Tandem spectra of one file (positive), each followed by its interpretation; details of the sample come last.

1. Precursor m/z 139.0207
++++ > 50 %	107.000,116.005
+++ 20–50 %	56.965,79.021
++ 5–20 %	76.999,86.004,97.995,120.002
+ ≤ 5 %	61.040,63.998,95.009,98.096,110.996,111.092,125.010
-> No confident match or formula. Eluted at 495 s.

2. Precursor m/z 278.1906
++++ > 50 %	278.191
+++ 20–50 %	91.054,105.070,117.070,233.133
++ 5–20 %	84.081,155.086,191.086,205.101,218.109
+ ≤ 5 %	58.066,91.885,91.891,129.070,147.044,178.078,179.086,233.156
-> Putatively Amitriptyline (C20H23N, [M+H]+): CN(C)CCC=C1c2ccccc2CCc2ccccc21. Compound class: Dibenzocycloheptenes. Eluted at 430 s.
Assigned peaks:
  58.066: C3H8N+ dimethyliminium
  84.081: C5H10N+
  91.054: C7H7+ benzyl/tropylium
  105.070: C8H9+
  117.070: C9H9+
  129.070: C10H9+
  155.086: C12H11+
  179.086: C14H11+ loss of C6H13N
  191.086: C15H11+ loss of C5H13N
  205.101: C16H13+ (*C=C1c2ccccc2CCc2ccccc21)
  218.109: C17H14+•
  233.133: C18H17+ loss of C2H7N
  278.191: precursor

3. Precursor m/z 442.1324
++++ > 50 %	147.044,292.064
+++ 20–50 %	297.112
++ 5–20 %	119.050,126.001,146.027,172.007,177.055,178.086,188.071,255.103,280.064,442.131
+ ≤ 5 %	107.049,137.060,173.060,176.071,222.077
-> C23H24NO6S+; most likely C23H23NO6S as [M+H]+. No structure assigned. Estimated probability 0.91. Eluted at 491 s.
Assigned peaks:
  119.050: C8H7O+
  126.001: C5H4NOS+
  137.060: C8H9O2+
  146.027: C5H8NO2S+
  147.044: C9H7O2+
  172.007: C6H6NO3S+
  176.071: C10H10NO2+
  177.055: C10H9O3+
  178.086: C10H12NO2+
  188.071: C11H10NO2+
  255.103: C16H15O3+
  280.064: C13H14NO4S+
  292.064: C14H14NO4S+
  297.112: C18H17O4+
  442.131: precursor

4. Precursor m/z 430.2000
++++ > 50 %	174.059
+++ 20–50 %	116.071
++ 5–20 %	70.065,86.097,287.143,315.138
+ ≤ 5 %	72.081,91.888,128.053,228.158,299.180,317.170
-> C19H32N3O6S+; most likely C19H31N3O6S as [M+H]+. No structure assigned. Likely class: Carboxylic acids and derivatives. Estimated probability 0.98. Eluted at 416 s.
Assigned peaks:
  70.065: C4H8N+
  86.097: C5H12N+
  116.071: C5H10NO2+
  174.059: C7H12NO2S+
  287.143: C13H23N2O3S+
  315.138: C14H23N2O4S+

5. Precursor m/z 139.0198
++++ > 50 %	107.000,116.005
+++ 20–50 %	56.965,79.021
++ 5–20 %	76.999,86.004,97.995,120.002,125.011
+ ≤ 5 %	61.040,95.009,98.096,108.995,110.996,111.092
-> No confident match or formula. Eluted at 490 s.

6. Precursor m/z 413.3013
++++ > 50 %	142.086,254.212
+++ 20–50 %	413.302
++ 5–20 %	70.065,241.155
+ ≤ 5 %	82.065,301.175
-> Formula C22H40N2O5 ([M+H]+), rings plus double bonds: 4. No structure assigned. Eluted at 495 s.
Assigned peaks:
  70.065: C4H8N+
  142.086: C7H12NO2+
  241.155: C12H21N2O3+
  254.212: C15H28NO2+
  301.175: C14H25N2O5+
  413.302: precursor

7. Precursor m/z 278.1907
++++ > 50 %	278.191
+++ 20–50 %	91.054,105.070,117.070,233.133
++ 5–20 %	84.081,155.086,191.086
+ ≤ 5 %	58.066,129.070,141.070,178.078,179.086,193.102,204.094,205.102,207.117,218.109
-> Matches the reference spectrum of Amitriptyline. Formula C20H23N, ion [M+H]+, structure c1ccc2c(c1)C(=CCCN(C)C)c1ccccc1CC2. Eluted at 424 s.
Assigned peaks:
  58.066: C3H8N+ dimethyliminium
  84.081: C5H10N+
  91.054: C7H7+ benzyl/tropylium
  105.070: C8H9+
  117.070: C9H9+
  129.070: C10H9+
  141.070: C11H9+
  155.086: C12H11+
  179.086: C14H11+ loss of C6H13N
  191.086: C15H11+ loss of C5H13N
  193.102: C15H13+ loss of C5H11N
  205.102: C16H13+ (*C=C1c2ccccc2CCc2ccccc21)
  207.117: C16H15+ (*C=C1c2ccccc2CCc2ccccc21)
  218.109: C17H14+•
  233.133: C18H17+ loss of C2H7N
  278.191: precursor

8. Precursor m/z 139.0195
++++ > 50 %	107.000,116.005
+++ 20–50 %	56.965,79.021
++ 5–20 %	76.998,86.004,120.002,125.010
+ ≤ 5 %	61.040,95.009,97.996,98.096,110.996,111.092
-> No confident match or formula. Eluted at 509 s.

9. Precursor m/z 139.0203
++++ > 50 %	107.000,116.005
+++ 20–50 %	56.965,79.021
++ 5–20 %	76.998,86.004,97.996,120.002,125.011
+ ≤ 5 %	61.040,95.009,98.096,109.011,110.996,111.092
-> Unknown. Eluted at 483 s.

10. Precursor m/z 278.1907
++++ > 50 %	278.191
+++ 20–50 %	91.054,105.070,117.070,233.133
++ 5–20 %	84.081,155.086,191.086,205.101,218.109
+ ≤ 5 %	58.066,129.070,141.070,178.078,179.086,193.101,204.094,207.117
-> Level 2: Amitriptyline | C20H23N | [M+H]+ | CN(C)CCC=C1c2ccccc2CCc2ccccc21. Eluted at 419 s.
Assigned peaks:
  58.066: C3H8N+ dimethyliminium
  84.081: C5H10N+
  91.054: C7H7+ benzyl/tropylium
  105.070: C8H9+
  117.070: C9H9+
  129.070: C10H9+
  141.070: C11H9+
  155.086: C12H11+
  179.086: C14H11+ loss of C6H13N
  191.086: C15H11+ loss of C5H13N
  193.101: C15H13+ loss of C5H11N
  205.101: C16H13+ (*C=C1c2ccccc2CCc2ccccc21)
  207.117: C16H15+ (*C=C1c2ccccc2CCc2ccccc21)
  218.109: C17H14+•
  233.133: C18H17+ loss of C2H7N
  278.191: precursor

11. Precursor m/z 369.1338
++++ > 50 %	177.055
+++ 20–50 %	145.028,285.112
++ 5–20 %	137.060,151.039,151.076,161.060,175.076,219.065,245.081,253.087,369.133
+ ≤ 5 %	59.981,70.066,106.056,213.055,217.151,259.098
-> [M+H]+, C21H20O6, COc1cc(C=CC(=O)CC(=O)C=Cc2ccc(O)c(OC)c2)ccc1O, curcumin [level 2] The spectrum does not separate it from COc1cc(C=CC(=O)C=C(O)C=Cc2ccc(O)c(OC)c2)ccc1O. Eluted at 497 s.
Assigned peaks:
  137.060: C8H9O2+
  145.028: C9H5O2+
  151.039: C8H7O3+
  151.076: C9H11O2+
  161.060: C10H9O2+
  175.076: C11H11O2+
  177.055: C10H9O3+
  213.055: C13H9O3+
  219.065: C12H11O4+
  245.081: C14H13O4+
  253.087: C16H13O3+
  285.112: C17H17O4+ loss of C4H4O2
  369.133: precursor

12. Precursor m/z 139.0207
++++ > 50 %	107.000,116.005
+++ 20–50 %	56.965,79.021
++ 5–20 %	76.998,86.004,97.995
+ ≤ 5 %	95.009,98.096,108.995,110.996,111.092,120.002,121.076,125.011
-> No confident match or formula. Eluted at 501 s.

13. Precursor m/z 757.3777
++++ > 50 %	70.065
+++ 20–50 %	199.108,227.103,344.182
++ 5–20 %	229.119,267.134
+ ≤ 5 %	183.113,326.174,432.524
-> No annotation. Eluted at 482 s.

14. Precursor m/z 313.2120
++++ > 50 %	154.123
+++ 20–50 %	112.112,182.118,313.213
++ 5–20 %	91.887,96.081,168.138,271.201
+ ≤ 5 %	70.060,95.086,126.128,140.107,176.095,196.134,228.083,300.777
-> C16H29N2O4+; most likely C16H28N2O4 as [M+H]+. No structure assigned. Estimated probability 0.93. Eluted at 455 s.
Assigned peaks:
  96.081: C6H10N+
  112.112: C7H14N+
  126.128: C8H16N+
  154.123: C9H16NO+
  168.138: C10H18NO+
  182.118: C10H16NO2+
  271.201: C14H27N2O3+ loss of C2H2O
  313.213: precursor

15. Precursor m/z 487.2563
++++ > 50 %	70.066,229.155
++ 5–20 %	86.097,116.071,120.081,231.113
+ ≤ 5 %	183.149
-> Ion formula C25H35N4O6+; adduct and structure open. Estimated probability 0.99. Eluted at 405 s.
Assigned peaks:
  70.066: C4H8N+
  86.097: C5H12N+
  116.071: C5H10NO2+
  120.081: C8H10N+
  229.155: C11H21N2O3+
  231.113: C13H15N2O2+

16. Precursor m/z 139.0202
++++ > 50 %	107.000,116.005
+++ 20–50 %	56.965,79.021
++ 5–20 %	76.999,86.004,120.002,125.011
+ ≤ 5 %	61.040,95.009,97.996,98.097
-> Unknown. Eluted at 469 s.

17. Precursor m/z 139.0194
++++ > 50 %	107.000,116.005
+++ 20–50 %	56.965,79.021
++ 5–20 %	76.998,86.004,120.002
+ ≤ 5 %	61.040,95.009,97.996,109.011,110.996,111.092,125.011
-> No confident match or formula. Eluted at 477 s.

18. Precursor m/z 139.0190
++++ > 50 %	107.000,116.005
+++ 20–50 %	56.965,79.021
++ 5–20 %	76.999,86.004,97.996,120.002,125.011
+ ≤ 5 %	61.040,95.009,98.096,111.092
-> Unknown. Eluted at 457 s.

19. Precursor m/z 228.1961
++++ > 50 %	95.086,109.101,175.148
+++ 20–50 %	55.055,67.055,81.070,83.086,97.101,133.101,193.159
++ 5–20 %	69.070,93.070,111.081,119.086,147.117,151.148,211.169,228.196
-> Ion formula C13H26NO2+; adduct and structure open. Likely class: Fatty Acyls. Estimated probability 1.00. Eluted at 508 s.
Assigned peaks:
  55.055: C4H7+
  67.055: C5H7+
  69.070: C5H9+
  81.070: C6H9+
  83.086: C6H11+
  93.070: C7H9+
  95.086: C7H11+
  97.101: C7H13+
  109.101: C8H13+
  111.081: C7H11O+
  119.086: C9H11+
  133.101: C10H13+ loss of C3H13NO2
  147.117: C11H15+ loss of C2H11NO2
  151.148: C11H19+ loss of C2H7NO2
  175.148: C13H19+ loss of 2 H2O + NH3
  193.159: C13H21O+ loss of H2O + NH3
  211.169: C13H23O2+ loss of NH3
  228.196: precursor

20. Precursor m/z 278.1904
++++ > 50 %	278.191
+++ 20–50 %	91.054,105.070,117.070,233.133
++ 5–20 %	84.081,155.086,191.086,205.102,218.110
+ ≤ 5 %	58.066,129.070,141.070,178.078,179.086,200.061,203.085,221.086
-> Level 2: Amitriptyline | C20H23N | [M+H]+ | CN(C)CCC=C1c2ccccc2CCc2ccccc21. Eluted at 440 s.
Assigned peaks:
  58.066: C3H8N+ dimethyliminium
  84.081: C5H10N+
  91.054: C7H7+ benzyl/tropylium
  105.070: C8H9+
  117.070: C9H9+
  129.070: C10H9+
  141.070: C11H9+
  155.086: C12H11+
  179.086: C14H11+ loss of C6H13N
  191.086: C15H11+ loss of C5H13N
  205.102: C16H13+ (*C=C1c2ccccc2CCc2ccccc21)
  218.110: C17H14+•
  233.133: C18H17+ loss of C2H7N
  278.191: precursor

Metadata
Organism: Bacteroides thetaiotaomicron
MS platform: Q Exactive
Preparation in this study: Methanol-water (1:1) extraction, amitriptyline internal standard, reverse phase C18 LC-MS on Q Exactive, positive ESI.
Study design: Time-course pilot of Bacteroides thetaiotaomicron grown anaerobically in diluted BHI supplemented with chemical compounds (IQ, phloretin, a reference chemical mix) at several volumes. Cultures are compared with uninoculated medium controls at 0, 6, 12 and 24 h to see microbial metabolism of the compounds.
Treatment: reference chemical mix
Time: 6 h
Method: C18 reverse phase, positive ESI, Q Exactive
Medium: diluted BHI
Material: culture supernatant
Dose: 100 uL
Strain: VPI-5482
Setting: anaerobic
Extract: methanol-water (1:1)
Title: Bacteroides thetaiotaomicron
MassIVE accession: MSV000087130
